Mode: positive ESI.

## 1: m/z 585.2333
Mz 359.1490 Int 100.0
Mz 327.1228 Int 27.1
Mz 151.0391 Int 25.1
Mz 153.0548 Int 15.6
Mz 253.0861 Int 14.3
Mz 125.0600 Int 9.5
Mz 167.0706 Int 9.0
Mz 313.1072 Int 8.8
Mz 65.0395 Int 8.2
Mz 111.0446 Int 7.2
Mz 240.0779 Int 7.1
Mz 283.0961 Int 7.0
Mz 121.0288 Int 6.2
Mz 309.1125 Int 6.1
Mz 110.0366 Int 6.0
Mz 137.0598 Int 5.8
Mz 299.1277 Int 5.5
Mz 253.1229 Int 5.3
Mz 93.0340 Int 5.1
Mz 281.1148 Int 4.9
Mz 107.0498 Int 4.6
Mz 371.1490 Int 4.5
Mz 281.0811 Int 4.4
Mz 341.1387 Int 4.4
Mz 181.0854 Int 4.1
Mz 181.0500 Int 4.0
Tentative composition C31H37O11+. (p = 0.81). Energy setting: 27.5.
Peaks:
65.0395 C5H5+
93.0340 C6H5O+
107.0498 C7H7O+
111.0446 C6H7O2+
121.0288 C7H5O2+
125.0600 C7H9O2+
137.0598 C8H9O2+
151.0391 C8H7O3+
153.0548 C8H9O3+
167.0706 C9H11O3+
181.0500 C9H9O4+
181.0854 C10H13O3+
253.0861 C16H13O3+
253.1229 C17H17O2+
281.0811 C17H13O4+
283.0961 C17H15O4+
299.1277 C18H19O4+
309.1125 C19H17O4+
313.1072 C18H17O5+
327.1228 C19H19O5+
341.1387 C20H21O5+
359.1490 C20H23O6+
371.1490 C21H23O6+

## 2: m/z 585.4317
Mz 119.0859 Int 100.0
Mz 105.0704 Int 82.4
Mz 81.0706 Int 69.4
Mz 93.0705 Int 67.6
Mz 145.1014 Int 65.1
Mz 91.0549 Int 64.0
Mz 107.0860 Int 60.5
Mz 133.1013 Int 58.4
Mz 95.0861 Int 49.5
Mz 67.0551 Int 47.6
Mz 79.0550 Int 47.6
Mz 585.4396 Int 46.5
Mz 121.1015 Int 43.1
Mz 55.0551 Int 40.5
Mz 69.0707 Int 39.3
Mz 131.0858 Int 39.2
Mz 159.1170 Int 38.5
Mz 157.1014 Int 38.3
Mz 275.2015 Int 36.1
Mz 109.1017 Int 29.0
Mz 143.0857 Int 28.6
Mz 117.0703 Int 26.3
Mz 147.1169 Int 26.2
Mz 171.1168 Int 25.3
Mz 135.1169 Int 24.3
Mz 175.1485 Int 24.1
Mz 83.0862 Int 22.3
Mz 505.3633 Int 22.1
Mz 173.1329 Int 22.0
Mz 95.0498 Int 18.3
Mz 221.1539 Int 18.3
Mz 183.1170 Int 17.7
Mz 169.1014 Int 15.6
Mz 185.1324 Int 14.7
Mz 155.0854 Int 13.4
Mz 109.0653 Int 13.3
C40H57O3+; most likely C40H56O3 as [M+H]+. No structure assigned. Class: Prenol lipids. (p = 0.93). Energy setting: 27.5.
Peaks:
55.0551 C4H7+
67.0551 C5H7+
69.0707 C5H9+
79.0550 C6H7+
81.0706 C6H9+
83.0862 C6H11+
91.0549 C7H7+
93.0705 C7H9+
95.0498 C6H7O+
95.0861 C7H11+
105.0704 C8H9+
107.0860 C8H11+
109.0653 C7H9O+
109.1017 C8H13+
117.0703 C9H9+
119.0859 C9H11+
121.1015 C9H13+
131.0858 C10H11+
133.1013 C10H13+
135.1169 C10H15+
143.0857 C11H11+
145.1014 C11H13+
147.1169 C11H15+
155.0854 C12H11+
157.1014 C12H13+
159.1170 C12H15+
169.1014 C13H13+
171.1168 C13H15+
173.1329 C13H17+
175.1485 C13H19+
183.1170 C14H15+
185.1324 C14H17+
221.1539 C14H21O2+
275.2015 C18H27O2+

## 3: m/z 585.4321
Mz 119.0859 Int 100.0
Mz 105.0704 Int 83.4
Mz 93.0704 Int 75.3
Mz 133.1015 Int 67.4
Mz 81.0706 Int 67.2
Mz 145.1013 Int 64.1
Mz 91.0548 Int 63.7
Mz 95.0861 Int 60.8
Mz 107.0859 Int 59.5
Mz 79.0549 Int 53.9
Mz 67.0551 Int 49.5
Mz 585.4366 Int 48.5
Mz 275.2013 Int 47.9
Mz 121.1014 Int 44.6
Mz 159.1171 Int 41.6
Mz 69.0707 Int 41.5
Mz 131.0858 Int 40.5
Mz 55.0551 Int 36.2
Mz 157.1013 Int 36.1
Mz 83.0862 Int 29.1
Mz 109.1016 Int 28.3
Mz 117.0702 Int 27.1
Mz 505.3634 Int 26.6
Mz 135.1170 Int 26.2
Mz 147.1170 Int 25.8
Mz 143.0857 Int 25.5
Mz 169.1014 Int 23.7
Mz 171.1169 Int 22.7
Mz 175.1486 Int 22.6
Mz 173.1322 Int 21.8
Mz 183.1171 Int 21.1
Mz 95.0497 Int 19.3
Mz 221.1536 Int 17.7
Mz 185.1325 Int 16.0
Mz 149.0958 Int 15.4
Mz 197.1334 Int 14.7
C40H57O3+; most likely C40H56O3 as [M+H]+. No structure assigned. Class: Prenol lipids. (p = 0.92). Energy setting: 27.5.
Peaks:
55.0551 C4H7+
67.0551 C5H7+
69.0707 C5H9+
79.0549 C6H7+
81.0706 C6H9+
83.0862 C6H11+
91.0548 C7H7+
93.0704 C7H9+
95.0497 C6H7O+
95.0861 C7H11+
105.0704 C8H9+
107.0859 C8H11+
109.1016 C8H13+
117.0702 C9H9+
119.0859 C9H11+
121.1014 C9H13+
131.0858 C10H11+
133.1015 C10H13+
135.1170 C10H15+
143.0857 C11H11+
145.1013 C11H13+
147.1170 C11H15+
149.0958 C10H13O+
157.1013 C12H13+
159.1171 C12H15+
169.1014 C13H13+
171.1169 C13H15+
173.1322 C13H17+
175.1486 C13H19+
183.1171 C14H15+
185.1325 C14H17+
197.1334 C15H17+
221.1536 C14H21O2+
275.2013 C18H27O2+
585.4366 precursor

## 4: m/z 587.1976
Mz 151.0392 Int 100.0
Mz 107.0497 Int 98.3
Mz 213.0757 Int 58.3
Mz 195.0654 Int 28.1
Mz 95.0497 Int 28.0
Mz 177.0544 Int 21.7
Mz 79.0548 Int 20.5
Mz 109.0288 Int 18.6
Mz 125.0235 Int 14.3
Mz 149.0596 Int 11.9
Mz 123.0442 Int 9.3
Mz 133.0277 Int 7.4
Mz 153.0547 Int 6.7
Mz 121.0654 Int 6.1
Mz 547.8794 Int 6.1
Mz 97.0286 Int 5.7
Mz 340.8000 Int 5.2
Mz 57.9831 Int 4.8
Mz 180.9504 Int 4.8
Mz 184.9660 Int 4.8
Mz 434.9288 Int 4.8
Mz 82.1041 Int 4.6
Tentative composition C26H35O15+. (p = 0.79). Energy setting: 27.5.
Peaks:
79.0548 C6H7+
95.0497 C6H7O+
97.0286 C5H5O2+
107.0497 C7H7O+
109.0288 C6H5O2+
121.0654 C8H9O+
123.0442 C7H7O2+
125.0235 C6H5O3+
133.0277 C8H5O2+
149.0596 C9H9O2+
151.0392 C8H7O3+
153.0547 C8H9O3+
177.0544 C10H9O3+
195.0654 C10H11O4+
213.0757 C10H13O5+

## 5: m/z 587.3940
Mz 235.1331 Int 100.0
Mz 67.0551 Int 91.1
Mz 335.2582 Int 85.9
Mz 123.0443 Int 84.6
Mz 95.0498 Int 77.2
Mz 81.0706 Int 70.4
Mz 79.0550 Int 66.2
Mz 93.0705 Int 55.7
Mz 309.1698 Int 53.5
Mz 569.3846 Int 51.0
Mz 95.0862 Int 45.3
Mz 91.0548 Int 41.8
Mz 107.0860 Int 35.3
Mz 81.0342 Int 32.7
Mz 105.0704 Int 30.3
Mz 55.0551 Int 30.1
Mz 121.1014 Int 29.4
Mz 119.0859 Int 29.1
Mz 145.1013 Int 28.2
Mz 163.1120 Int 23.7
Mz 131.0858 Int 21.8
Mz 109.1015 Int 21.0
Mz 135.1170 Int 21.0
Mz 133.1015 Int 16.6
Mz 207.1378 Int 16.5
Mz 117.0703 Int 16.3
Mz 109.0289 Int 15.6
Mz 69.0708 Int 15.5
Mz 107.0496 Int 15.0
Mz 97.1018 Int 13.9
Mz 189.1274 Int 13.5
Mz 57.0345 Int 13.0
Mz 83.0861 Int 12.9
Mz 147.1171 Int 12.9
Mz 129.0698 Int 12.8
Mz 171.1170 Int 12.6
The ion is C35H55O7+. (p = 0.97). Energy setting: 27.5.
Peaks:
55.0551 C4H7+
57.0345 C3H5O+
67.0551 C5H7+
69.0708 C5H9+
79.0550 C6H7+
81.0342 C5H5O+
81.0706 C6H9+
83.0861 C6H11+
91.0548 C7H7+
93.0705 C7H9+
95.0498 C6H7O+
95.0862 C7H11+
97.1018 C7H13+
105.0704 C8H9+
107.0496 C7H7O+
107.0860 C8H11+
109.0289 C6H5O2+
109.1015 C8H13+
117.0703 C9H9+
119.0859 C9H11+
121.1014 C9H13+
123.0443 C7H7O2+
129.0698 C10H9+
131.0858 C10H11+
133.1015 C10H13+
135.1170 C10H15+
145.1013 C11H13+
147.1171 C11H15+
163.1120 C11H15O+
171.1170 C13H15+
189.1274 C13H17O+
207.1378 C13H19O2+
235.1331 C14H19O3+
309.1698 C17H25O5+
335.2582 C21H35O3+
569.3846 C35H53O6+ (H2O lost)

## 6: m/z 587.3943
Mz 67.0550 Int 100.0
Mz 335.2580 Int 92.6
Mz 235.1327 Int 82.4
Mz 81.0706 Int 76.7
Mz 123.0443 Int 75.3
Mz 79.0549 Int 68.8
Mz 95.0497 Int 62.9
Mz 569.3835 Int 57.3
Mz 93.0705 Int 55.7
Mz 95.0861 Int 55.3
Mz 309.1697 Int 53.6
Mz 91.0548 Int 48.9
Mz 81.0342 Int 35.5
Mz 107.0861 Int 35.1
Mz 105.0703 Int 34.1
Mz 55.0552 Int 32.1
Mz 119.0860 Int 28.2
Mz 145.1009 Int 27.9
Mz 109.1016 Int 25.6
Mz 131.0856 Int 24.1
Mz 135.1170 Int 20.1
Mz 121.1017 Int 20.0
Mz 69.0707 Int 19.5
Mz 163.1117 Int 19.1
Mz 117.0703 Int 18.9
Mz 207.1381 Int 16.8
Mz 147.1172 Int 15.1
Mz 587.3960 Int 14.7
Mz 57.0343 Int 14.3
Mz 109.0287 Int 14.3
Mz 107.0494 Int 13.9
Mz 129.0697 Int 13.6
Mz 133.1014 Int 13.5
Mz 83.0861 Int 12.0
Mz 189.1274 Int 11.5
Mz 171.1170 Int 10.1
The ion is C35H55O7+. (p = 0.97). Energy setting: 27.5.
Peaks:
55.0552 C4H7+
57.0343 C3H5O+
67.0550 C5H7+
69.0707 C5H9+
79.0549 C6H7+
81.0342 C5H5O+
81.0706 C6H9+
83.0861 C6H11+
91.0548 C7H7+
93.0705 C7H9+
95.0497 C6H7O+
95.0861 C7H11+
105.0703 C8H9+
107.0494 C7H7O+
107.0861 C8H11+
109.0287 C6H5O2+
109.1016 C8H13+
117.0703 C9H9+
119.0860 C9H11+
121.1017 C9H13+
123.0443 C7H7O2+
129.0697 C10H9+
131.0856 C10H11+
133.1014 C10H13+
135.1170 C10H15+
145.1009 C11H13+
147.1172 C11H15+
163.1117 C11H15O+
171.1170 C13H15+
189.1274 C13H17O+
207.1381 C13H19O2+
235.1327 C14H19O3+
309.1697 C17H25O5+
335.2580 C21H35O3+
569.3835 C35H53O6+ (H2O lost)
587.3960 precursor

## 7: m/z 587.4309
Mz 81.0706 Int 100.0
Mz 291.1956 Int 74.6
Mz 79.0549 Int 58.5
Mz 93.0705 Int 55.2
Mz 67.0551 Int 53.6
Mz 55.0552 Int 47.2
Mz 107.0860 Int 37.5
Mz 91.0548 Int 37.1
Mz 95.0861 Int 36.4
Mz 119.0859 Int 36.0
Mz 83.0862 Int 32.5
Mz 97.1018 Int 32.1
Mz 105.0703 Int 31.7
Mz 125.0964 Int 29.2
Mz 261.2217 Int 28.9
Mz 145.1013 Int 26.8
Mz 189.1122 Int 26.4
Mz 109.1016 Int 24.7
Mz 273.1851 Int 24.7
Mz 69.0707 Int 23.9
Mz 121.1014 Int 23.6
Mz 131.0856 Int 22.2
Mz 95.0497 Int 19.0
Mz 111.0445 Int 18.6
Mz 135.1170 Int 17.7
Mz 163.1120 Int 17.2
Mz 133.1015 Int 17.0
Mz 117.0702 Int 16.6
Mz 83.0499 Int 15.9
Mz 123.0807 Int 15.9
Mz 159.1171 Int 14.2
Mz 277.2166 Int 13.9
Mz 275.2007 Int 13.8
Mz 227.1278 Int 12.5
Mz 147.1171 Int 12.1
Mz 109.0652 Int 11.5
The ion is C36H59O6+. (p = 0.93). Energy setting: 27.5.
Peaks:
55.0552 C4H7+
67.0551 C5H7+
69.0707 C5H9+
79.0549 C6H7+
81.0706 C6H9+
83.0499 C5H7O+
83.0862 C6H11+
91.0548 C7H7+
93.0705 C7H9+
95.0497 C6H7O+
95.0861 C7H11+
97.1018 C7H13+
105.0703 C8H9+
107.0860 C8H11+
109.0652 C7H9O+
109.1016 C8H13+
111.0445 C6H7O2+
117.0702 C9H9+
119.0859 C9H11+
121.1014 C9H13+
123.0807 C8H11O+
125.0964 C8H13O+
131.0856 C10H11+
133.1015 C10H13+
135.1170 C10H15+
145.1013 C11H13+
147.1171 C11H15+
159.1171 C12H15+
163.1120 C11H15O+
189.1122 C9H17O4+
227.1278 C12H19O4+
261.2217 C18H29O+
273.1851 C18H25O2+
275.2007 C18H27O2+
277.2166 C18H29O2+
291.1956 C18H27O3+

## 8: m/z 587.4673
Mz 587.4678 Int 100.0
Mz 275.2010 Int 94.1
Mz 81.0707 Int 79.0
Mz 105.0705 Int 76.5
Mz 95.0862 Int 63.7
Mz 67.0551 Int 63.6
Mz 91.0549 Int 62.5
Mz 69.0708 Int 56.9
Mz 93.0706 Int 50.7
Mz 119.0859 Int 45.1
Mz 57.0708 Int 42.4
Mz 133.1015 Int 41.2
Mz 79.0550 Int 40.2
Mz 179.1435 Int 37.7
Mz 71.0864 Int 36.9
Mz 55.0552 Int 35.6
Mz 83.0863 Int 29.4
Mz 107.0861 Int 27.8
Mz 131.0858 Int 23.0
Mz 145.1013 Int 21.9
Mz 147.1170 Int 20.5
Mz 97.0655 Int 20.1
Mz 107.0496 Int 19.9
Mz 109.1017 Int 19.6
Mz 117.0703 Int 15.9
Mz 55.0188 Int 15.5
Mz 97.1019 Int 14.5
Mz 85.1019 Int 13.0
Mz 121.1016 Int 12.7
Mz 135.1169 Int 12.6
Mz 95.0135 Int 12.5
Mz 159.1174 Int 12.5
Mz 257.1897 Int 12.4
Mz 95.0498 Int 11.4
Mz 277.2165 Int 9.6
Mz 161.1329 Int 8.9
The ion is C37H63O5+. (p = 0.95). Energy setting: 27.5.
Peaks:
55.0188 C3H3O+
55.0552 C4H7+
57.0708 C4H9+
67.0551 C5H7+
69.0708 C5H9+
71.0864 C5H11+
79.0550 C6H7+
81.0707 C6H9+
83.0863 C6H11+
85.1019 C6H13+
91.0549 C7H7+
93.0706 C7H9+
95.0135 C5H3O2+
95.0498 C6H7O+
95.0862 C7H11+
97.0655 C6H9O+
97.1019 C7H13+
105.0705 C8H9+
107.0496 C7H7O+
107.0861 C8H11+
109.1017 C8H13+
117.0703 C9H9+
119.0859 C9H11+
121.1016 C9H13+
131.0858 C10H11+
133.1015 C10H13+
135.1169 C10H15+
145.1013 C11H13+
147.1170 C11H15+
159.1174 C12H15+
161.1329 C12H17+
179.1435 C12H19O+
257.1897 C18H25O+
275.2010 C18H27O2+
277.2165 C18H29O2+
587.4678 precursor

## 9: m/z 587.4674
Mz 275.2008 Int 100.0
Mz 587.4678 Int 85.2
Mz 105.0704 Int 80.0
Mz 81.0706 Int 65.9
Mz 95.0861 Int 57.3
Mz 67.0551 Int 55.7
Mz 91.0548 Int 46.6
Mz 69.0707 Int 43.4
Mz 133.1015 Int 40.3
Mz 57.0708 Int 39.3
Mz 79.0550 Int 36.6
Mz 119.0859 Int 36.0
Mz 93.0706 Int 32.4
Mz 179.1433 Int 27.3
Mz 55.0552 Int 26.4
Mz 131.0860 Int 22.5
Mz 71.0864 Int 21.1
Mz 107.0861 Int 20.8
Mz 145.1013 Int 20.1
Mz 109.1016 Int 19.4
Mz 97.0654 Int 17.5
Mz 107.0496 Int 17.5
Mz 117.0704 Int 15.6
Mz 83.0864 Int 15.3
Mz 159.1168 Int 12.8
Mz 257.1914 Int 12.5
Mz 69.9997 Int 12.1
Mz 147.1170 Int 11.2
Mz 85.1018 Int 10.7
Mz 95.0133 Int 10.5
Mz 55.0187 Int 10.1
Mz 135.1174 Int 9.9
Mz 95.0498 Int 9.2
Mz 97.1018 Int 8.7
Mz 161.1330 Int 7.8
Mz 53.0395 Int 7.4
The ion is C37H63O5+. (p = 0.95). Energy setting: 27.5.
Peaks:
53.0395 C4H5+
55.0187 C3H3O+
55.0552 C4H7+
57.0708 C4H9+
67.0551 C5H7+
69.0707 C5H9+
71.0864 C5H11+
79.0550 C6H7+
81.0706 C6H9+
83.0864 C6H11+
85.1018 C6H13+
91.0548 C7H7+
93.0706 C7H9+
95.0133 C5H3O2+
95.0498 C6H7O+
95.0861 C7H11+
97.0654 C6H9O+
97.1018 C7H13+
105.0704 C8H9+
107.0496 C7H7O+
107.0861 C8H11+
109.1016 C8H13+
117.0704 C9H9+
119.0859 C9H11+
131.0860 C10H11+
133.1015 C10H13+
135.1174 C10H15+
145.1013 C11H13+
147.1170 C11H15+
159.1168 C12H15+
161.1330 C12H17+
179.1433 C12H19O+
257.1914 C18H25O+
275.2008 C18H27O2+
587.4678 precursor

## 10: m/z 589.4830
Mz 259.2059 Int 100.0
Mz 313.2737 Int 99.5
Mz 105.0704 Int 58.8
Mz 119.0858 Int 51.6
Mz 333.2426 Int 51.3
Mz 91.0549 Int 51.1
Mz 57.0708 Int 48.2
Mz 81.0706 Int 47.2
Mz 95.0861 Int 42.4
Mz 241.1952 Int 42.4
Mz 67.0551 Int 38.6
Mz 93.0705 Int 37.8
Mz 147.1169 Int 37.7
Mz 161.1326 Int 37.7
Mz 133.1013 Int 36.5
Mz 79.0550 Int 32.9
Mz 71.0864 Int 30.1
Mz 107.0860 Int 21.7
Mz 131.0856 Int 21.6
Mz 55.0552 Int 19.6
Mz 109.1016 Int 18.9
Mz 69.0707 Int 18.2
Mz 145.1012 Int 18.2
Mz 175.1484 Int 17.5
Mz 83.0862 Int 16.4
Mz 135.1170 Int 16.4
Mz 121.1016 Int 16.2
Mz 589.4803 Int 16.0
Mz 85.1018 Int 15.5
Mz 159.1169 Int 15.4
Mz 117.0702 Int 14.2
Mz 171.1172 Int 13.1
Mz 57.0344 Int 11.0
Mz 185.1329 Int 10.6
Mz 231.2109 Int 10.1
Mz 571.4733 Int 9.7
C37H65O5+; most likely C37H64O5 as [M+H]+. No structure assigned. Class: Glycerolipids. (p = 0.92). Energy setting: 27.5.
Peaks:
55.0552 C4H7+
57.0344 C3H5O+
57.0708 C4H9+
67.0551 C5H7+
69.0707 C5H9+
71.0864 C5H11+
79.0550 C6H7+
81.0706 C6H9+
83.0862 C6H11+
85.1018 C6H13+
91.0549 C7H7+
93.0705 C7H9+
95.0861 C7H11+
105.0704 C8H9+
107.0860 C8H11+
109.1016 C8H13+
117.0702 C9H9+
119.0858 C9H11+
121.1016 C9H13+
131.0856 C10H11+
133.1013 C10H13+
135.1170 C10H15+
145.1012 C11H13+
147.1169 C11H15+
159.1169 C12H15+
161.1326 C12H17+
171.1172 C13H15+
175.1484 C13H19+
185.1329 C14H17+
231.2109 C17H27+
241.1952 C18H25+
259.2059 C18H27O+
313.2737 C19H37O3+
333.2426 C21H33O3+
571.4733 C37H63O4+ (H2O lost)
589.4803 precursor

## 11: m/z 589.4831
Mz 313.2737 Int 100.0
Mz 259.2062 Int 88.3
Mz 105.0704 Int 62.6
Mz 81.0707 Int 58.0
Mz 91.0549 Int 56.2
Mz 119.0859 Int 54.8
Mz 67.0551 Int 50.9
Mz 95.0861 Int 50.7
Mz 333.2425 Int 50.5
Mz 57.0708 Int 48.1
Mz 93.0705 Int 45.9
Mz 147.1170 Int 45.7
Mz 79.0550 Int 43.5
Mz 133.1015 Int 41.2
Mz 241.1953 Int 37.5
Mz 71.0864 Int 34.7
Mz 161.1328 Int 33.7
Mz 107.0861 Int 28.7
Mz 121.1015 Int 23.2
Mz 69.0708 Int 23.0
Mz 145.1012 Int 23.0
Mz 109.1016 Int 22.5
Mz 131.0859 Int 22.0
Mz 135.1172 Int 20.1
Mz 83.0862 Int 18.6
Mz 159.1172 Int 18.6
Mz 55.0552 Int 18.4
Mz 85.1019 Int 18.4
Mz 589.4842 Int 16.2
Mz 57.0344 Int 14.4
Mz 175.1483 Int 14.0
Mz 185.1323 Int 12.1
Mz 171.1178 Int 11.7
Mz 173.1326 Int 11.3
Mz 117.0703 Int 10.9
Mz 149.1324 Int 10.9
C37H65O5+; most likely C37H64O5 as [M+H]+. No structure assigned. Class: Glycerolipids. (p = 0.91). Energy setting: 27.5.
Peaks:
55.0552 C4H7+
57.0344 C3H5O+
57.0708 C4H9+
67.0551 C5H7+
69.0708 C5H9+
71.0864 C5H11+
79.0550 C6H7+
81.0707 C6H9+
83.0862 C6H11+
85.1019 C6H13+
91.0549 C7H7+
93.0705 C7H9+
95.0861 C7H11+
105.0704 C8H9+
107.0861 C8H11+
109.1016 C8H13+
117.0703 C9H9+
119.0859 C9H11+
121.1015 C9H13+
131.0859 C10H11+
133.1015 C10H13+
135.1172 C10H15+
145.1012 C11H13+
147.1170 C11H15+
149.1324 C11H17+
159.1172 C12H15+
161.1328 C12H17+
171.1178 C13H15+
173.1326 C13H17+
175.1483 C13H19+
185.1323 C14H17+
241.1953 C18H25+
259.2062 C18H27O+
313.2737 C19H37O3+
333.2425 C21H33O3+
589.4842 precursor

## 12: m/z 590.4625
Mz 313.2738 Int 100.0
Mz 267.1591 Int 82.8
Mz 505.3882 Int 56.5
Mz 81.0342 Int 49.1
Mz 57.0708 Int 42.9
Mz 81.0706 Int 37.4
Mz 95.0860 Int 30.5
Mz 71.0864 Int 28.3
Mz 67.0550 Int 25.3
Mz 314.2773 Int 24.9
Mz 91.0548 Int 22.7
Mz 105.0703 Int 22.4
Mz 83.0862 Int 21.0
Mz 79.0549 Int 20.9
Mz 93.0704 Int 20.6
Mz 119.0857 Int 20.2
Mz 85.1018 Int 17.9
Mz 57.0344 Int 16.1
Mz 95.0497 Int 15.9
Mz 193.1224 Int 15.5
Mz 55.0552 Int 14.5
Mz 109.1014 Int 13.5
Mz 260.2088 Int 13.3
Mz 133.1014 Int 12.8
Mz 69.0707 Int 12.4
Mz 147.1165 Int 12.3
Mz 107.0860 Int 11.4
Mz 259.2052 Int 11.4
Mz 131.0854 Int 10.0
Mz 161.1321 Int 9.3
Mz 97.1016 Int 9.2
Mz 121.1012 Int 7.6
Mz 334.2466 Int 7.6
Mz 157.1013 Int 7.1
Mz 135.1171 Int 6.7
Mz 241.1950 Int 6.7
C32H64NO8+; most likely C32H60O8 as [M+NH4]+. No structure assigned. (p = 0.93). Energy setting: 27.5.
Peaks:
55.0552 C4H7+
57.0344 C3H5O+
57.0708 C4H9+
67.0550 C5H7+
69.0707 C5H9+
71.0864 C5H11+
79.0549 C6H7+
81.0342 C5H5O+
81.0706 C6H9+
83.0862 C6H11+
85.1018 C6H13+
91.0548 C7H7+
93.0704 C7H9+
95.0497 C6H7O+
95.0860 C7H11+
97.1016 C7H13+
105.0703 C8H9+
107.0860 C8H11+
109.1014 C8H13+
119.0857 C9H11+
121.1012 C9H13+
131.0854 C10H11+
133.1014 C10H13+
135.1171 C10H15+
147.1165 C11H15+
157.1013 C12H13+
161.1321 C12H17+
193.1224 C12H17O2+
241.1950 C18H25+
259.2052 C18H27O+
267.1591 C15H23O4+
313.2738 C19H37O3+
505.3882 C31H53O5+ (CH11NO3 lost)

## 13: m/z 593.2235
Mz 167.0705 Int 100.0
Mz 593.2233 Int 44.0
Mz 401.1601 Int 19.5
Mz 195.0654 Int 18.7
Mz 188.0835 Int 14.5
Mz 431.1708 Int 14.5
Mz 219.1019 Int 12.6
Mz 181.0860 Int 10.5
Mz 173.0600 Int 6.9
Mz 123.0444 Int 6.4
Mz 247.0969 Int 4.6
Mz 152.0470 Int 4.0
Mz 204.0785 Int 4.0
Tentative composition C29H37O13+. (p = 0.59). Energy setting: 27.5.
Peaks:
123.0444 C7H7O2+
167.0705 C9H11O3+
173.0600 C11H9O2+
181.0860 C10H13O3+
188.0835 C12H12O2+•
195.0654 C10H11O4+
219.1019 C13H15O3+
247.0969 C14H15O4+
401.1601 C22H25O7+
431.1708 C23H27O8+
593.2233 precursor

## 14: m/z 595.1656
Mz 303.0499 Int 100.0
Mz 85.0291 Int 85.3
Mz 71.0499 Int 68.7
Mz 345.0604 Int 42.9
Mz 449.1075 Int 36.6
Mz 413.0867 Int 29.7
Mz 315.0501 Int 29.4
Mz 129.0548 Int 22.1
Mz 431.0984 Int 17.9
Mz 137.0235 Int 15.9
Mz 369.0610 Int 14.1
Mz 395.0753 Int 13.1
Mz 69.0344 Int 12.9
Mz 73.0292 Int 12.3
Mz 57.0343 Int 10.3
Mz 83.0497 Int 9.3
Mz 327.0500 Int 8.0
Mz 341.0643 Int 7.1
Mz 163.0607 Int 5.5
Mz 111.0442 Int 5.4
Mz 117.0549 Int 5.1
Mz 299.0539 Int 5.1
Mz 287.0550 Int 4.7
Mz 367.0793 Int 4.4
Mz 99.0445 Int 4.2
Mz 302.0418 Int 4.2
The ion is C27H31O15+. Class: Flavonoids. (p = 1.00). Energy setting: 27.5.
Peaks:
57.0343 C3H5O+
69.0344 C4H5O+
71.0499 C4H7O+
73.0292 C3H5O2+
83.0497 C5H7O+
85.0291 C4H5O2+
99.0445 C5H7O2+
111.0442 C6H7O2+
117.0549 C5H9O3+
129.0548 C6H9O3+
137.0235 C7H5O3+
163.0607 C6H11O5+
287.0550 C15H11O6+
303.0499 C15H11O7+
315.0501 C16H11O7+
327.0500 C17H11O7+
345.0604 C17H13O8+
369.0610 C19H13O8+
413.0867 C21H17O9+
431.0984 C21H19O10+
449.1075 C21H21O11+

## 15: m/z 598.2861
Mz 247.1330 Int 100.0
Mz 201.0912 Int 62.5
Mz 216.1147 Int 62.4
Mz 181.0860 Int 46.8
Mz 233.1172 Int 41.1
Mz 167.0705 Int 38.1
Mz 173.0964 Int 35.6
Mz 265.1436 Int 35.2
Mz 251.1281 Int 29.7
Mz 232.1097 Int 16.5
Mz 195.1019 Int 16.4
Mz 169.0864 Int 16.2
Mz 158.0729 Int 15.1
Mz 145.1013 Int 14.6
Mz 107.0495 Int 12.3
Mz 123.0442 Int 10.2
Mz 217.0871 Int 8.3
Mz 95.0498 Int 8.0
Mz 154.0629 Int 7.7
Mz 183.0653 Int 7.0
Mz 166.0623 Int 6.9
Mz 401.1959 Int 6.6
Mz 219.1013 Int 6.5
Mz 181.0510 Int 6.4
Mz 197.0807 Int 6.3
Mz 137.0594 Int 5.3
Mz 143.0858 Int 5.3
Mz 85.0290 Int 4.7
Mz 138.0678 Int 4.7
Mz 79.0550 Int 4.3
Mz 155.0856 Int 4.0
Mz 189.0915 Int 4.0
C29H44NO12+; most likely C29H40O12 as [M+NH4]+. No structure assigned. Class: Lignan glycosides. (p = 1.00). Energy setting: 27.5.
Peaks:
79.0550 C6H7+
85.0290 C4H5O2+
95.0498 C6H7O+
107.0495 C7H7O+
123.0442 C7H7O2+
137.0594 C8H9O2+
143.0858 C11H11+
145.1013 C11H13+
155.0856 C12H11+
158.0729 C11H10O+•
167.0705 C9H11O3+
169.0864 C9H13O3+
173.0964 C12H13O+
181.0860 C10H13O3+
183.0653 C9H11O4+
189.0915 C12H13O2+
195.1019 C11H15O3+
197.0807 C10H13O4+
201.0912 C13H13O2+
216.1147 C14H16O2+•
217.0871 C13H13O3+
219.1013 C13H15O3+
232.1097 C14H16O3+•
233.1172 C14H17O3+
247.1330 C15H19O3+
251.1281 C14H19O4+
265.1436 C15H21O4+
401.1959 C23H29O6+

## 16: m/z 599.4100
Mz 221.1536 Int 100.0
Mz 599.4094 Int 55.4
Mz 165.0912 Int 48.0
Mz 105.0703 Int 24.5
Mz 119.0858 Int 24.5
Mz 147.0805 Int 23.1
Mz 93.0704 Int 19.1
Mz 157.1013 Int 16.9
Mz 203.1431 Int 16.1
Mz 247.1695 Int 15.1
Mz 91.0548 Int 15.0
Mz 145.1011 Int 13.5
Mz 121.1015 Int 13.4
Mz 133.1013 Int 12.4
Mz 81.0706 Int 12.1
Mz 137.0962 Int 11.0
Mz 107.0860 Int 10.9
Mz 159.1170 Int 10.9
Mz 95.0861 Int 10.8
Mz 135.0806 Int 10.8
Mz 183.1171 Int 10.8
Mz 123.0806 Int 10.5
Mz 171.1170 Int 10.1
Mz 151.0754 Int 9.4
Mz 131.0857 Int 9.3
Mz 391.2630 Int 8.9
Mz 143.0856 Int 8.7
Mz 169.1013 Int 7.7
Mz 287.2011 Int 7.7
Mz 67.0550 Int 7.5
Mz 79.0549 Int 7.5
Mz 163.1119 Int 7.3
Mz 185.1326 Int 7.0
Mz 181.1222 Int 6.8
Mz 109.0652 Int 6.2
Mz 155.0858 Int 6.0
The ion is C40H55O4+. Class: Prenol lipids. (p = 0.96). Energy setting: 27.5.
Peaks:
67.0550 C5H7+
79.0549 C6H7+
81.0706 C6H9+
91.0548 C7H7+
93.0704 C7H9+
95.0861 C7H11+
105.0703 C8H9+
107.0860 C8H11+
109.0652 C7H9O+
119.0858 C9H11+
121.1015 C9H13+
123.0806 C8H11O+
131.0857 C10H11+
133.1013 C10H13+
135.0806 C9H11O+
137.0962 C9H13O+
143.0856 C11H11+
145.1011 C11H13+
147.0805 C10H11O+
151.0754 C9H11O2+
155.0858 C12H11+
157.1013 C12H13+
159.1170 C12H15+
163.1119 C11H15O+
165.0912 C10H13O2+
169.1013 C13H13+
171.1170 C13H15+
181.1222 C11H17O2+
183.1171 C14H15+
185.1326 C14H17+
203.1431 C14H19O+
221.1536 C14H21O2+
247.1695 C16H23O2+
287.2011 C19H27O2+
391.2630 C27H35O2+
599.4094 precursor

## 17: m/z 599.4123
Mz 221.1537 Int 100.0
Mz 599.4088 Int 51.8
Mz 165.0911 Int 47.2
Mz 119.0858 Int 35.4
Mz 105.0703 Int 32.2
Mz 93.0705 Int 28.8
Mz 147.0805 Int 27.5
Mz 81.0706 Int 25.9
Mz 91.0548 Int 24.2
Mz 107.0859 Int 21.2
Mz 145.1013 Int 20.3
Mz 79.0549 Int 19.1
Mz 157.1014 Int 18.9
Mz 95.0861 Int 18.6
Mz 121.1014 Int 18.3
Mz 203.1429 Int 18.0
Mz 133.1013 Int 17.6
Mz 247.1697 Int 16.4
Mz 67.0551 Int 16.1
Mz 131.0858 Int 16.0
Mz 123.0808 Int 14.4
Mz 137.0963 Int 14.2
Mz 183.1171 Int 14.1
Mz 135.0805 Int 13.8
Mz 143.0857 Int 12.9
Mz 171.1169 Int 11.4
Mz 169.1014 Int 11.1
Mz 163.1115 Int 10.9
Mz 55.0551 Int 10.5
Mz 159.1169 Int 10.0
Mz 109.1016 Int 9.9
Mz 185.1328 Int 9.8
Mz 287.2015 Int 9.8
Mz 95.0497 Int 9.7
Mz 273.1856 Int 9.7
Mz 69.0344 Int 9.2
The ion is C40H55O4+. Class: Prenol lipids. (p = 0.96). Energy setting: 27.5.
Peaks:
55.0551 C4H7+
67.0551 C5H7+
69.0344 C4H5O+
79.0549 C6H7+
81.0706 C6H9+
91.0548 C7H7+
93.0705 C7H9+
95.0497 C6H7O+
95.0861 C7H11+
105.0703 C8H9+
107.0859 C8H11+
109.1016 C8H13+
119.0858 C9H11+
121.1014 C9H13+
123.0808 C8H11O+
131.0858 C10H11+
133.1013 C10H13+
135.0805 C9H11O+
137.0963 C9H13O+
143.0857 C11H11+
145.1013 C11H13+
147.0805 C10H11O+
157.1014 C12H13+
159.1169 C12H15+
163.1115 C11H15O+
165.0911 C10H13O2+
169.1014 C13H13+
171.1169 C13H15+
183.1171 C14H15+
185.1328 C14H17+
203.1429 C14H19O+
221.1537 C14H21O2+
247.1697 C16H23O2+
273.1856 C18H25O2+
287.2015 C19H27O2+
599.4088 precursor

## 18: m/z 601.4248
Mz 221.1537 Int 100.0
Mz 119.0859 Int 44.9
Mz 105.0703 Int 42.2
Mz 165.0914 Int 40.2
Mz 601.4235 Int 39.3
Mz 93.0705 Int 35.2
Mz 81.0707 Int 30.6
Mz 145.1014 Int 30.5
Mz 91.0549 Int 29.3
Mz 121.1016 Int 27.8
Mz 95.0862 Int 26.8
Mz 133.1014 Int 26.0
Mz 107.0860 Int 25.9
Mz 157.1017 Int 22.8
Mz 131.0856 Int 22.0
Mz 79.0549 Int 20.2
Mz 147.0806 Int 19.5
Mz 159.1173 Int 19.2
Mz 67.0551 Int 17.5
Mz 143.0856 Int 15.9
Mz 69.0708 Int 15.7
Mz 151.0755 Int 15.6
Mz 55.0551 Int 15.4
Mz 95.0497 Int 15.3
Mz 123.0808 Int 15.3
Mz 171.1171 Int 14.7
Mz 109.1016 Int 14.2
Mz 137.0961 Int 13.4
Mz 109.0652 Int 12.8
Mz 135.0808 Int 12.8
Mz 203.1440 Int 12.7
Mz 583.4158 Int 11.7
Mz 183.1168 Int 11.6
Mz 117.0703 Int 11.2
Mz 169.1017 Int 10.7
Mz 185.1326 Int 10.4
The ion is C40H57O4+. Class: Prenol lipids. (p = 0.98). Energy setting: 27.5.
Peaks:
55.0551 C4H7+
67.0551 C5H7+
69.0708 C5H9+
79.0549 C6H7+
81.0707 C6H9+
91.0549 C7H7+
93.0705 C7H9+
95.0497 C6H7O+
95.0862 C7H11+
105.0703 C8H9+
107.0860 C8H11+
109.0652 C7H9O+
109.1016 C8H13+
117.0703 C9H9+
119.0859 C9H11+
121.1016 C9H13+
123.0808 C8H11O+
131.0856 C10H11+
133.1014 C10H13+
135.0808 C9H11O+
137.0961 C9H13O+
143.0856 C11H11+
145.1014 C11H13+
147.0806 C10H11O+
151.0755 C9H11O2+
157.1017 C12H13+
159.1173 C12H15+
165.0914 C10H13O2+
169.1017 C13H13+
171.1171 C13H15+
183.1168 C14H15+
185.1326 C14H17+
203.1440 C14H19O+
221.1537 C14H21O2+
583.4158 C40H55O3+ (H2O lost)
601.4235 precursor

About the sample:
Study organism: Nyssa sinensis
Instrument: Q Exactive
Project: Reference metabolome of Nyssa sinensis, several tissues, redundant spectra removed
